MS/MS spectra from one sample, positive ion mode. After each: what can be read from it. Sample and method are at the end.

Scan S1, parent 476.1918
100.858; 32
121.065; 83 = C8H9O+
145.028; 69 = C9H5O2+
147.044; 724 = C9H7O2+
177.054; 836 = C10H9O3+
314.138; 999 = C18H20NO4+
414.793; 44
Identity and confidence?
Ion C24H30NO9+, likely [M+H]+ of C24H29NO9; structure open. Likely class: Organooxygen compounds. Estimated probability 0.99. Retention time: 270 s.
Candidates for C24H29NO9 [M+H]+, with the chance of each: COc1cc(C=CC(=O)NCCc2ccc(O)cc2)ccc1OC1OC(CO)C(O)C(O)C1O: 0.48; N-feruloyl tyramine-4-O-glucoside, COc1cc(C=CC(=O)NCCc2ccc(OC3OC(CO)C(O)C(O)C3O)cc2)ccc1O: 0.09; not listed: 0.43

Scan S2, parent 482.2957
85.029; 67 = C4H5O2+
127.039; 33
132.065; 59 = C5H10NO3+
236.201; 40 = C15H26NO+
242.211; 31
266.210; 61
284.222; 148 = C16H30NO3+
302.232; 294 = C16H32NO4+
320.243; 999 = C16H34NO5+
464.285; 89 = C22H42NO9+ (H2O lost)
482.296; 585 = C22H44NO10+ (precursor)
Best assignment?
Ion C22H44NO10+, likely [M+H]+ of C22H43NO10; structure open. Likely class: Fatty Acyls. Estimated probability 0.98. Retention time: 246 s.

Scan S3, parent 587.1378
115.837; 34
124.035; 41
166.917; 42
255.171; 43
301.089; 999 = C11H18NaO8+
309.036; 331 = C15H10NaO6+
373.173; 41
489.145; 40
587.137; 726 = C26H28NaO14+ (precursor)
What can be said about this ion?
The ion is C26H28NaO14+. Estimated probability 0.96. Retention time: 285 s.

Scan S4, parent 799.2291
71.050; 169 = C4H7O+
75.937; 57
85.029; 218 = C4H5O2+
102.004; 51
129.054; 76 = C6H9O3+
147.012; 51
213.245; 54
311.054; 90
329.065; 999 = C17H13O7+
353.066; 309 = C19H13O7+
377.063; 82
395.075; 885 = C21H15O8+
455.098; 113 = C23H19O10+
473.108; 495 = C23H21O11+
491.119; 320 = C23H23O12+
578.512; 55
769.128; 58
789.979; 63
What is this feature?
Ion C35H43O21+, likely [M+H]+ of C35H42O21; structure open. Likely class: Flavonoids. Estimated probability 0.98. Retention time: 251 s.

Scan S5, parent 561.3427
73.029; 134 = C3H5O2+
95.049; 43 = C6H7O+
97.029; 45 = C5H5O2+
97.065; 34
113.060; 92 = C6H9O2+
115.039; 54 = C5H7O3+
125.096; 37
137.096; 35
139.075; 38
145.101; 51 = C11H13+
159.116; 42 = C12H15+
171.117; 41 = C13H15+
175.112; 45 = C12H15O+
187.111; 33
199.148; 34
209.132; 43 = C16H17+
241.194; 90 = C18H25+
251.179; 477 = C19H23+
269.190; 999 = C19H25O+
287.201; 124 = C19H27O2+
341.248; 35
353.250; 42
393.276; 131
401.231; 48 = C24H33O5+
411.289; 597 = C27H39O3+
419.242; 147 = C24H35O6+
429.299; 44 = C27H41O4+
561.343; 461 = C32H49O8+ (precursor)
Best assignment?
The ion is C32H49O8+. Likely class: Steroids and steroid derivatives. Estimated probability 1.00. Retention time: 312 s.

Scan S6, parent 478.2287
57.034; 45 = C3H5O+
71.050; 466 = C4H7O+
75.045; 49 = C3H7O2+
83.050; 62 = C5H7O+
85.029; 999 = C4H5O2+
111.044; 71 = C6H7O2+
127.039; 57 = C6H7O3+
129.055; 780 = C6H9O3+
135.080; 444 = C9H11O+
145.049; 49 = C6H9O4+
147.065; 300 = C6H11O4+
164.092; 121 = C6H14NO4+
177.091; 37
219.101; 42
245.117; 49 = C15H17O3+
255.086; 32 = C12H15O6+
263.127; 42
Which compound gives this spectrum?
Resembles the [M+NH4]+ spectrum of 2-Phenylethyl D-rutinoside (CC1OC(OCC2OC(OCCc3ccccc3)C(O)C(O)C2O)C(O)C(O)C1O, m/z 448.2177); the precursor differs by +CH2O. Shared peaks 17, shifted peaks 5. Formula C21H32O11, [M+NH4]+. The link is tentative. Retention time: 257 s.

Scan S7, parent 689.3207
85.029; 173 = C4H5O2+
85.065; 47 = C5H9O+
97.029; 36
109.065; 38
113.060; 38
127.039; 54 = C6H7O3+
131.070; 107 = C6H11O3+
139.075; 35
141.091; 42 = C8H13O2+
145.050; 50 = C6H9O4+
183.101; 46 = C10H15O3+
241.194; 42 = C18H25+
251.179; 246 = C19H23+
269.190; 737 = C19H25O+
271.205; 49 = C19H27O+
281.226; 69 = C21H29+
287.200; 928 = C19H27O2+
299.237; 90 = C21H31O+
367.157; 451 = C19H27O5S+
393.278; 74 = C27H37O2+
411.290; 70 = C27H39O3+
429.300; 197 = C27H41O4+
447.310; 999
527.267; 169 = C27H43O8S+
Annotation?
Ion C33H53O13S+, likely [M+H]+ of C33H52O13S; structure open. Likely class: Steroids and steroid derivatives. Estimated probability 0.98. Retention time: 309 s.

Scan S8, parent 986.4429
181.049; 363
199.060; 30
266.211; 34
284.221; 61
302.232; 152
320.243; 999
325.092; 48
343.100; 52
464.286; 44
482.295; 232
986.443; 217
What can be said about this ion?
No annotation. Retention time: 266 s.

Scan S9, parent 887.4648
71.050; 164 = C4H7O+
85.029; 420 = C4H5O2+
86.002; 50
97.029; 59 = C5H5O2+
105.128; 49
109.065; 57 = C7H9O+
129.054; 211 = C6H9O3+
141.002; 54 = C2H5O7+
141.091; 71 = C8H13O2+
147.066; 65 = C6H11O4+
251.179; 360 = C19H23+
269.190; 999 = C19H25O+
287.199; 559
393.278; 75 = C27H37O2+
411.289; 162 = C27H39O3+
429.299; 106 = C27H41O4+
447.308; 166
549.358; 58
565.295; 83
590.358; 61
725.410; 150 = C38H61O13+
762.699; 70
Best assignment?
Ion C44H71O18+, likely [M+H]+ of C44H70O18; structure open. Likely class: Steroids and steroid derivatives. Estimated probability 0.95. Retention time: 285 s.

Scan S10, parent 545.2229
85.029; 50 = C4H5O2+
133.065; 999 = C9H9O+
141.018; 60 = C6H5O4+
145.050; 48 = C6H9O4+
163.112; 82 = C11H15O+
189.127; 440 = C13H17O+
191.143; 221 = C13H19O+
207.138; 551 = C13H19O2+
Which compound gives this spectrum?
Ion formula probably C25H37O13+. Estimated probability 0.58. Retention time: 256 s.

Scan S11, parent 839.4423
69.034; 50 = C4H5O+
71.050; 236 = C4H7O+
73.029; 111 = C3H5O2+
85.029; 681 = C4H5O2+
95.050; 46 = C6H7O+
95.086; 43 = C7H11+
97.029; 142 = C5H5O2+
111.044; 40
113.060; 54 = C6H9O2+
115.039; 193 = C5H7O3+
129.055; 381 = C6H9O3+
131.086; 39
139.075; 49 = C8H11O2+
147.065; 102 = C6H11O4+
157.101; 44 = C12H13+
159.116; 41 = C12H15+
225.075; 106
241.195; 47 = C18H25+
243.086; 41 = C11H15O6+
251.179; 503 = C19H23+
261.098; 50 = C11H17O7+
269.190; 999 = C19H25O+
279.107; 58 = C11H19O8+
287.200; 427 = C19H27O2+
401.232; 44 = C24H33O5+
411.289; 61 = C27H39O3+
419.243; 54 = C24H35O6+
839.441; 308 = C43H67O16+ (precursor)
What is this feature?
The ion is C43H67O16+. Likely class: Steroids and steroid derivatives. Estimated probability 0.98. Retention time: 314 s.

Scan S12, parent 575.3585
69.070; 72 = C5H9+
85.029; 49 = C4H5O2+
109.065; 33
115.075; 127 = C6H11O2+
131.086; 33
135.117; 43 = C10H15+
157.101; 50 = C12H13+
167.106; 57 = C10H15O2+
186.813; 31
222.753; 35
223.148; 38
251.179; 303 = C19H23+
269.190; 999 = C19H25O+
281.225; 33
299.235; 43
395.292; 70
413.306; 316 = C27H41O3+
Annotation?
The ion is C33H51O8+. Likely class: Steroids and steroid derivatives. Estimated probability 0.99. Retention time: 290 s.

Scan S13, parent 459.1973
50.014; 36
71.050; 492 = C4H7O+
75.045; 65 = C3H7O2+
85.029; 999 = C4H5O2+
93.029; 54
111.044; 103 = C6H7O2+
127.039; 72 = C6H7O3+
129.055; 797 = C6H9O3+
145.049; 104 = C6H9O4+
147.065; 293 = C6H11O4+
164.091; 87 = C6H14NO4+
172.176; 61
280.117; 128 = C14H18NO5+
303.687; 59
337.382; 63
337.417; 122
404.464; 61
426.456; 74
Identity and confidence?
Ion C20H31N2O10+, likely [M+NH4]+ of C20H27NO10; structure open. Estimated probability 0.98. Retention time: 243 s.
Candidates for C20H27NO10 [M+NH4]+, with the chance of each: CC1OC(OC2C(OC(C#N)c3ccccc3)OC(CO)C(O)C2O)C(O)C(O)C1O (in silico): 0.09; Mandelonitrile rutinoside, CC1OC(OCC2OC(OC(C#N)c3ccccc3)C(O)C(O)C2O)C(O)C(O)C1O: 0.08; CC1OC(OCC2OC(Oc3ccc(CC#N)cc3)C(O)C(O)C2O)C(O)C(O)C1O (in silico): 0.04; not listed: 0.79

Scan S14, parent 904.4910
64.009; 33
72.947; 35
80.110; 37
85.029; 46 = C4H5O2+
181.122; 62 = C11H17O2+
201.088; 44
393.280; 65 = C27H37O2+
411.290; 72 = C27H39O3+
429.300; 337 = C27H41O4+
561.341; 114 = C32H49O8+
574.602; 48
686.082; 44
707.399; 999 = C38H59O12+
707.581; 56
What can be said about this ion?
Ion C44H74NO18+, likely [M+NH4]+ of C44H70O18; structure open. Likely class: Steroids and steroid derivatives. Estimated probability 0.97. Retention time: 296 s.

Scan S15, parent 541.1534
149.906; 10
171.843; 13
185.042; 29 = C6H10NaO5+
235.058; 18 = C10H12NaO5+
267.084; 42 = C11H16NaO6+
290.242; 12
311.073; 13 = C12H16NaO8+
329.084; 262 = C12H18NaO9+
397.111; 32
449.788; 13
479.153; 108 = C21H28NaO11+ (CH2O3 lost)
481.129; 50
541.152; 999 = C22H30NaO14+ (precursor)
Which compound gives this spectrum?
Ion C22H30NaO14+, likely [M+Na]+ of C22H30O14; structure open. Estimated probability 0.97. Retention time: 271 s.
Candidates for C22H30O14 [M+Na]+, with the chance of each: COC(=O)c1cc(OC)c(OC2OC(COC(=O)CC(C)(O)CC(=O)O)C(O)C(O)C2O)c(OC)c1: 0.49; not listed: 0.51

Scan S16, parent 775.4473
81.071; 65 = C6H9+
85.029; 51 = C4H5O2+
95.086; 61 = C7H11+
99.081; 229 = C6H11O+
109.102; 112 = C8H13+
127.112; 55 = C8H15O+
147.117; 105 = C11H15+
157.102; 113 = C12H13+
159.117; 47 = C12H15+
171.118; 44 = C13H15+
211.148; 79 = C16H19+
241.197; 51
251.179; 174 = C19H23+
253.195; 411 = C19H25+
255.177; 54
269.189; 628 = C19H25O+
269.216; 44
271.205; 459 = C19H27O+
281.227; 139 = C21H29+
287.201; 120 = C19H27O2+
299.237; 71 = C21H31O+
369.318; 64
379.299; 456 = C27H39O+
381.315; 61 = C27H41O+
397.309; 999 = C27H41O2+
399.329; 73
415.321; 340 = C27H43O3+
449.254; 57 = C25H37O7+
Identity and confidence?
Ion C39H67O15+, likely [M+H]+ of C39H66O15; structure open. Likely class: Steroids and steroid derivatives. Estimated probability 0.94. Retention time: 251 s.

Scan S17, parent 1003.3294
71.050; 73 = C4H7O+
85.029; 156 = C4H5O2+
85.065; 95 = C5H9O+
97.029; 79 = C5H5O2+
109.029; 52 = C6H5O2+
127.039; 160 = C6H7O3+
129.055; 74 = C6H9O3+
145.050; 46 = C6H9O4+
229.107; 230 = C11H17O5+
247.117; 166 = C11H19O6+
299.055; 312 = C16H11O6+
311.054; 93 = C17H11O6+
329.065; 999 = C17H13O7+
353.065; 429 = C19H13O7+
365.067; 41 = C20H13O7+
377.066; 56 = C21H13O7+
383.076; 346 = C20H15O8+
395.076; 257 = C21H15O8+
413.086; 336 = C21H17O9+
431.097; 548 = C21H19O10+
449.107; 681 = C21H21O11+
What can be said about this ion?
The ion is C44H59O26+. Likely class: Flavonoids. Estimated probability 0.93. Retention time: 264 s.

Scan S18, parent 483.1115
53.967; 22
227.053; 90 = C8H12NaO6+
235.058; 139 = C10H12NaO5+
271.042; 172 = C9H12NaO8+
306.924; 31
397.112; 131 = C16H22NaO10+ (C3H2O3 lost)
421.108; 35
439.120; 550 = C18H24NaO11+ (CO2 lost)
483.110; 999 = C19H24NaO13+ (precursor)
Identity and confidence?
Ion C19H24NaO13+, likely [M+Na]+ of C19H24O13; structure open. Estimated probability 0.97. Retention time: 272 s.

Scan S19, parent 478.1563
69.034; 53 = C4H5O+
85.029; 238 = C4H5O2+
87.008; 37
97.029; 81 = C5H5O2+
99.044; 49 = C5H7O2+
105.018; 136 = C3H5O4+
108.045; 32
109.029; 139 = C6H5O2+
127.039; 360 = C6H7O3+
145.049; 175 = C6H9O4+
154.062; 77
159.029; 109 = C6H7O5+
181.049; 268 = C9H9O4+
213.075; 999 = C10H13O5+
231.049; 71 = C9H11O7+
346.187; 32
Identity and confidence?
Ion C19H28NO13+, likely [M+NH4]+ of C19H24O13; structure open. Likely class: Tannins. Estimated probability 0.99. Retention time: 271 s.
Candidates for C19H24O13 [M+NH4]+, with the chance of each: COC(=O)c1cc(OC)c(OC2OC(COC(=O)CC(=O)O)C(O)C(O)C2O)c(OC)c1 (in silico): 0.19; not listed: 0.81

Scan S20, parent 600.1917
85.029; 244 = C4H5O2+
91.055; 999 = C7H7+
97.029; 42 = C5H5O2+
127.039; 108 = C6H7O3+
141.018; 205 = C6H5O4+
145.049; 194 = C6H9O4+
159.029; 32
163.060; 43 = C6H11O5+
245.080; 59 = C14H13O4+
What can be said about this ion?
Ion C26H34NO15+, likely [M+NH4]+ of C26H30O15; structure open. Estimated probability 0.95. Retention time: 255 s.

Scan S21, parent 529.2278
107.086; 96 = C8H11+
121.101; 45 = C9H13+
133.101; 847 = C10H13+
137.096; 339 = C9H13O+
149.132; 76 = C11H17+
173.133; 84 = C13H17+
191.143; 999 = C13H19O+
337.415; 36
What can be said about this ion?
The ion is C25H37O12+. Estimated probability 0.96. Retention time: 258 s.
Candidates for C25H38O13 [M+H-H2O]+, with the chance of each: CC1=CC(=O)CC(C)(C)C1C=CC(C)OC1OC(CO)C(OC2OC(C(=O)O)C(O)C(O)C2O)C(O)C1O: 0.18; CC1=CC(=O)CC(C)(C)C1C=CC(C)OC1OC(CO)C(O)C(O)C1OC1OC(C(=O)O)C(O)C(O)C1O: 0.04; not listed: 0.78

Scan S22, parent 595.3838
85.029; 89 = C4H5O2+
99.081; 56 = C6H11O+
109.102; 46 = C8H13+
129.054; 46 = C6H9O3+
251.180; 118 = C19H23+
253.195; 246 = C19H25+
269.190; 514 = C19H25O+
271.205; 320 = C19H27O+
287.054; 999 = C15H11O6+
287.199; 86
379.298; 161
397.310; 500 = C27H41O2+
415.319; 220 = C27H43O3+
449.253; 43 = C25H37O7+
What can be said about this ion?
The ion is C33H55O9+. Likely class: Steroids and steroid derivatives. Estimated probability 0.96. Retention time: 252 s.

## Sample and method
Organism or sample type: Albuca bracteata
Instrument: Orbitrap Fusion
Study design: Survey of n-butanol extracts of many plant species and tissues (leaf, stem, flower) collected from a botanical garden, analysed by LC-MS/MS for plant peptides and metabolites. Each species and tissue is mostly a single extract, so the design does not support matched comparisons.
Material: flower
Setting: botanical garden, adult live plants
Study: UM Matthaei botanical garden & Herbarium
Keywords: Plant peptides
Repository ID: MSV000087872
